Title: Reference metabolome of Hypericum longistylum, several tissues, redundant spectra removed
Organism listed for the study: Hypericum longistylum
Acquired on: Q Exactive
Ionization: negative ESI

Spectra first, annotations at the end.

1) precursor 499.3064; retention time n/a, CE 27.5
57.0345 108 C3H5O-
87.0453 115 C4H7O2-
111.0453 462 C6H7O2-
111.0817 147 C7H11O-
113.0611 111 C6H9O2-
201.1650 49 C15H21-
319.1921 44 C19H27O4- (C11H16O2 lost)
343.2639 110 C23H35O2- (C7H8O4 lost)
359.1857 71 C21H27O5- (C9H16O lost)
387.2541 1000 C24H35O4- (C6H8O2 lost)
388.2578 162
499.3070 769 C30H43O6- (precursor)
2) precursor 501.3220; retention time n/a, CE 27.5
111.0455 38 C6H7O2-
205.0875 14 C12H13O3-
207.0663 67 C11H11O4-
208.0742 20
219.0663 16 C12H11O4-
221.0825 19 C12H13O4-
233.0821 45 C13H13O4-
261.1135 46 C15H17O4-
263.1280 12
275.1289 242 C16H19O4-
276.1330 31
289.1443 108 C17H21O4-
290.1487 15
305.1393 17 C17H21O5- (C13H24O lost)
307.1548 16 C17H23O5- (C13H22O lost)
319.1549 34 C18H23O5- (C12H22O lost)
355.1924 13 C22H27O4- (C8H18O2 lost)
364.1885 12
373.2019 83 C22H29O5- (C8H16O lost)
374.2068 16
375.2179 52 C22H31O5- (C8H14O lost)
377.1969 32 C21H29O6- (C9H16 lost)
389.1967 282 C22H29O6- (C8H16 lost)
390.1993 46
417.2271 15 C24H33O6- (C6H12 lost)
432.2514 35 C25H36O6-•
501.3223 1000 C30H45O6- (precursor)
3) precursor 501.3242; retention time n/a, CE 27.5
111.0453 48 C6H7O2-
195.0662 34 C10H11O4-
207.0662 42 C11H11O4-
219.0667 25 C12H11O4-
219.1028 17 C13H15O3-
221.0818 40 C12H13O4-
233.0819 38 C13H13O4-
245.1542 16 C16H21O2-
247.0975 20 C14H15O4-
261.1129 56 C15H17O4-
263.1287 130 C15H19O4-
275.1289 161 C16H19O4-
276.1332 23
277.1442 56 C16H21O4-
289.1445 300 C17H21O4-
290.1480 33
294.1469 22
315.2328 24 C21H31O2- (C9H14O4 lost)
319.1551 72 C18H23O5- (C12H22O lost)
361.2021 26 C21H29O5- (C9H16O lost)
362.2092 33 C21H30O5-•
371.1860 26 C22H27O5- (C8H18O lost)
377.1972 28 C21H29O6- (C9H16 lost)
389.1967 221 C22H29O6- (C8H16 lost)
390.2005 33
432.2503 22
501.3220 1000 C30H45O6- (precursor)
4) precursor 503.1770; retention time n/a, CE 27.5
57.0345 58 C3H5O-
59.0138 221 C2H3O2-
61.9883 118
71.0138 187 C3H3O2-
72.9931 193 C2HO3-
75.0087 86 C2H3O3-
83.0503 180 C5H7O-
85.0296 48 C4H5O2-
87.0089 69 C3H3O3-
89.0246 108 C3H5O3-
96.9603 40
101.0244 66 C4H5O3-
116.9287 94
121.1024 45 C9H13-
123.0453 75 C7H7O2-
123.0817 71 C8H11O-
147.0821 40 C10H11O-
163.1130 72 C11H15O-
165.0923 703 C10H13O2-
166.0954 55
170.0045 50
175.0249 87 C6H7O6-
191.0716 298 C11H11O3-
209.0820 126 C11H13O4-
255.0684 60
263.0924 168 C14H15O5-
281.1030 1000 C14H17O6-
282.1062 93
417.1230 97
503.1769 842 C22H31O13- (precursor)
5) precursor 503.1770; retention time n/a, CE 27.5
111.0453 46 C6H7O2-
116.9288 99
125.0247 58 C6H5O3-
151.0767 338 C9H11O2-
195.0664 1000 C10H11O4-
196.0698 64
219.0664 193 C12H11O4-
237.0770 73 C12H13O5-
503.1780 481 C22H31O13- (precursor)
6) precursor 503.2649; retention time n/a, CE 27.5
59.0138 1000 C2H3O2-
111.0455 52 C6H7O2-
195.0660 63 C10H11O4-
209.0815 41 C11H13O4-
221.0818 50 C12H13O4-
223.0612 40 C11H11O5-
443.2439 428 C26H35O6- (C2H4O2 lost)
444.2466 70
503.2600 129 C28H39O8- (precursor)
7) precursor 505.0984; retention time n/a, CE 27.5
151.0039 105
178.9989 50
243.0299 134 C13H7O5-
255.0298 302
271.0246 638
272.0287 66
300.0275 1000 C15H8O7-•
301.0345 440 C15H9O7-
302.0391 40
505.0979 690 C23H21O13- (precursor)
8) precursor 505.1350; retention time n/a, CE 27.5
274.0119 46
287.0197 127
299.0198 870
300.0233 94
342.0745 100 C18H14O7-•
343.0823 498 C18H15O7- (C6H10O5 lost)
344.0857 54
505.1350 1000 C24H25O12- (precursor)
9) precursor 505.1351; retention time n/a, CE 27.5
274.0119 66
287.0197 53
299.0198 399
300.0246 60
343.0824 1000 C18H15O7- (C6H10O5 lost)
344.0858 128
505.1351 248 C24H25O12- (precursor)
10) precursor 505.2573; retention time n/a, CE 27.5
78.9591 269 O3P-
152.9961 433 C3H6O5P-
227.0326 59 C6H12O7P-
235.0976 69 C13H15O4-
277.2173 1000 C18H29O2-
278.2208 111
505.2573 816 C24H42O9P- (precursor)
11) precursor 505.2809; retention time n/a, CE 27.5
57.0345 60 C3H5O-
59.0138 198 C2H3O2-
85.0661 62 C5H9O-
87.0453 124 C4H7O2-
125.0605 52 C7H9O2-
175.1131 58 C12H15O-
193.1233 61 C12H17O2-
245.1544 41 C16H21O2-
263.1654 138 C16H23O3-
401.2702 149 C25H37O4- (C3H4O4 lost)
445.2594 1000 C26H37O6- (C2H4O2 lost)
446.2625 197
12) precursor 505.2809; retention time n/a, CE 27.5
57.0345 48 C3H5O-
111.0453 168 C6H7O2-
125.0610 55 C7H9O2-
151.0404 117 C8H7O3-
193.0870 47 C11H13O3-
195.0666 151 C10H11O4-
203.0719 52 C12H11O3-
207.0661 64 C11H11O4-
208.0742 55
209.0823 62 C11H13O4-
209.1548 55 C13H21O2-
219.0666 44 C12H11O4-
221.0821 1000 C12H13O4-
222.0882 154
233.0822 145 C13H13O4-
235.0977 104 C13H15O4-
247.1344 52 C15H19O3-
261.1133 41 C15H17O4-
265.1446 158 C15H21O4-
319.1554 71 C18H23O5- (C10H18O3 lost)
322.1418 41
429.2283 59 C25H33O6- (C3H8O2 lost)
445.2592 160 C26H37O6- (C2H4O2 lost)
469.2607 41 C28H37O6- (2 H2O lost)
487.2704 284 C28H39O7- (H2O lost)
488.2738 53
505.2805 423 C28H41O8- (precursor)
13) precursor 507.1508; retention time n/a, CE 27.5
59.0138 863 C2H3O2-
61.9883 51
71.0139 71 C3H3O2-
93.0347 69 C6H5O-
119.0503 49 C8H7O-
149.0613 74 C9H9O2-
152.0356 276
153.0393 139
159.0817 47 C11H11O-
169.0662 53 C12H9O-
182.0738 99
197.0974 939 C14H13O-
198.1016 111
211.1132 114 C15H15O-
213.1286 483 C15H17O-
227.1082 43 C15H15O2-
257.0932 84
257.1181 889 C16H17O3-
258.1214 80
301.1070 51
345.1087 77
463.1609 1000 C23H27O10- (CO2 lost)
464.1641 146
507.1522 79 C24H27O12- (precursor)
14) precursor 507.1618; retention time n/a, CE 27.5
132.0457 214 C8H6NO-
133.0537 121 C8H7NO-•
165.0433 127 C8H7NO3-•
215.1186 44 C13H15N2O-
257.1295 180 C15H17N2O2-
283.1089 123 C16H15N2O3-
301.1193 108 C16H17N2O4-
345.1093 1000 C17H17N2O6- (C6H10O5 lost)
346.1123 115
507.1639 98 C23H27N2O11- (precursor)
15) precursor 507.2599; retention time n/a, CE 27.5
57.0345 492 C3H5O-
71.0502 372 C4H7O-
83.0504 129 C5H7O-
95.0505 245 C6H7O-
97.0659 153 C6H9O-
99.0817 1000 C6H11O-
101.0610 396 C5H9O2-
107.0504 118 C7H7O-
109.0296 129 C6H5O2-
111.0818 88 C7H11O-
123.0457 130 C7H7O2-
125.0610 851 C7H9O2-
135.0820 188 C9H11O-
137.0975 131 C9H13O-
179.0717 172 C10H11O3-
179.1080 586 C11H15O2-
193.0874 173 C11H13O3-
207.1029 569 C12H15O3-
209.1182 269 C12H17O3-
219.1387 158 C14H19O2-
221.1183 88 C13H17O3-
226.0843 85
233.1175 123
237.1498 112 C14H21O3-
249.1133 116 C14H17O4-
253.1077 101 C13H17O5-
291.1611 93 C17H23O4-
305.1765 289 C18H25O4-
307.1925 199 C18H27O4-
347.1870 107 C20H27O5- (C7H12O4 lost)
351.1810 126 C19H27O6- (C8H12O3 lost)
431.2437 694 C25H35O6- (C2H4O3 lost)
432.2477 116
473.2555 158
475.2313 148
507.2589 595 C27H39O9- (precursor)
16) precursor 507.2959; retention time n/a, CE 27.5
117.0348 180 C8H5O-
119.0504 104 C8H7O-
145.0297 1000 C9H5O2-
146.0331 55
163.0402 54 C9H7O3-
287.2226 104 C16H31O4-
347.2586 61 C22H35O3- (C6H8O5 lost)
415.2490 224 C25H35O5- (C3H8O3 lost)
416.2523 42
433.2596 155 C25H37O6- (C3H6O2 lost)
507.2979 474 C28H43O8- (precursor)
17) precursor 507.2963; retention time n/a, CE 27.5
117.0348 192 C8H5O-
119.0505 110 C8H7O-
145.0298 1000 C9H5O2-
146.0331 54
163.0404 59 C9H7O3-
261.1497 68 C16H21O3-
287.2228 94 C16H31O4-
347.2592 70 C22H35O3- (C6H8O5 lost)
415.2492 215 C25H35O5- (C3H8O3 lost)
433.2596 163 C25H37O6- (C3H6O2 lost)
507.2987 509 C28H43O8- (precursor)
18) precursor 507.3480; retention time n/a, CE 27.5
125.0610 50 C7H9O2-
151.0402 129 C8H7O3-
217.0869 49 C13H13O3-
222.0896 45
235.0975 920 C13H15O4-
236.1021 101
247.0974 52 C14H15O4-
315.1602 98 C19H23O4- (C14H24 lost)
507.3477 1000 C33H47O4- (precursor)

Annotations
1 (499.3064): Composition C30H43O6-; not identified further.
2 (501.3220): C30H45O6-; most likely C30H46O6 as [M-H]-. No structure assigned. (p = 1.00)
3 (501.3242): C30H45O6-; most likely C30H46O6 as [M-H]-. No structure assigned.
4 (503.1770): Composition C22H31O13-; not identified further.
5 (503.1770): C22H31O13-; most likely C22H32O13 as [M-H]-. No structure assigned. (p = 0.99).
Possible structures for C22H32O13 [M-H]- (probability): CC(C)C(=O)c1c(O)cc(OC2OC(COC3OC(C)C(O)C(O)C3O)C(O)C(O)C2O)cc1O (in silico): 0.05 | CCCC(=O)c1c(O)cc(OC2OC(COC3OC(C)C(O)C(O)C3O)C(O)C(O)C2O)cc1O (in silico): 0.05 | CCCC(=O)c1c(O)cc(OC2OC(CO)C(O)C(O)C2OC2OC(C)C(O)C(O)C2O)cc1O (in silico): 0.05 | none of these: 0.85
6 (503.2649): Composition C28H39O8-; not identified further. (p = 0.97)
7 (505.0984): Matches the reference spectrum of Quercetin-3-O-glucosyl-6''-acetate. Formula C23H22O13, ion [M-H]-, structure CC(=O)OCC1OC(Oc2c(-c3ccc(O)c(O)c3)oc3cc(O)cc(O)c3c2=O)C(O)C(O)C1O. A positional isomer or stereoisomer could give the same spectrum.
8 (505.1350): C24H25O12-; most likely C24H26O12 as [M-H]-. No structure assigned. (p = 0.99)
9 (505.1351): C24H25O12-; most likely C24H26O12 as [M-H]-. No structure assigned. (p = 0.99)
10 (505.2573): Lipid: LPG 18:3 (C24H43O9P, [M-H]-). The chain is known only by its carbons and double bonds.
11 (505.2809): Composition C28H41O8-; not identified further.
12 (505.2809): Composition C28H41O8-; not identified further. (p = 0.99)
13 (507.1508): C24H27O12-; most likely C24H28O12 as [M-H]-. No structure assigned. (p = 0.93)
14 (507.1618): C23H27N2O11-; most likely C23H28N2O11 as [M-H]-. No structure assigned.
15 (507.2599): Ion formula probably C27H39O9-. (p = 0.87)
16 (507.2959): Composition C28H43O8-; not identified further. (p = 1.00)
17 (507.2963): Composition C28H43O8-; not identified further. (p = 1.00)
18 (507.3480): Formula C33H48O4 ([M-H]-), rings plus double bonds: 10. No structure assigned.
